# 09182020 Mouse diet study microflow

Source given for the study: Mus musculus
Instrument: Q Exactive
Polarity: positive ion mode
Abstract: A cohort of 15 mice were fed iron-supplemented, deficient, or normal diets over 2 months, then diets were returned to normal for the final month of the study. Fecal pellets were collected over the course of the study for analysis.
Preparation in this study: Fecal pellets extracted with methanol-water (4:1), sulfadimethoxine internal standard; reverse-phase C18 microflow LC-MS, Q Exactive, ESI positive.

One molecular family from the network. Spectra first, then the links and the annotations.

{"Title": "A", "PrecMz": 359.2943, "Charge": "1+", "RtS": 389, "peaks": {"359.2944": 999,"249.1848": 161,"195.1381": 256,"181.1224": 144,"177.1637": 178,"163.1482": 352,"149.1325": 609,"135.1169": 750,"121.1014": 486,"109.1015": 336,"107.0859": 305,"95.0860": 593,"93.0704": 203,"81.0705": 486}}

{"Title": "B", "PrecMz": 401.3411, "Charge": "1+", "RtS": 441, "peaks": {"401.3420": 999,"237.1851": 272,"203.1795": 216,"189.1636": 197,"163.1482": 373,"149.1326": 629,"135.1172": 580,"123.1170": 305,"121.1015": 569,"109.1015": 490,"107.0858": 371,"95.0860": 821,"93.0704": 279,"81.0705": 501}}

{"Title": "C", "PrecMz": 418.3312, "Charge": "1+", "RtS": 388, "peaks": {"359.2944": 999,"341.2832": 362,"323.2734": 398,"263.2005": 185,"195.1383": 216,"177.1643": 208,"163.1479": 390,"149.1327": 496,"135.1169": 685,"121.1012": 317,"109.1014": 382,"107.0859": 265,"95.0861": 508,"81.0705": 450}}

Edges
B = A +C3H6 (42.0469)
C = A +C2H5NO (59.0369)

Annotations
A: C24H40O3, seen as [M+H-H2O]+. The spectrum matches Lithocholic acid, CC(CCC(=O)O)C1CCC2C3CCC4CC(O)CCC4(C)C3CCC12C (MSI level 2). (Lipids and lipid-like molecules / Steroids and steroid derivatives)
B: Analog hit: Lithocholic acid | CC(CCC(=O)O)C1CCC2C3CCC4CC(O)CCC4(C)C3CCC12C | [M+H-H2O]+ | delta +42.0470 | +C3H6. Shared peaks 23, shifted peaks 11. That gives C27H45O2+. Treat the relationship as a lead only.
C: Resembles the [M+H]+ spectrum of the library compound (CC(CCC(=O)O)C1CCC2C3CCC4CC(NCC(=O)O)CCC4(C)C3CCC12C, m/z 434.3265); the precursor differs by -O. 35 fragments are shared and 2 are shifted. Formula C26H43NO3, [M+H]+. Probably one oxygen fewer (a deoxy form); the site is not known. The formula is firmer than the structure.
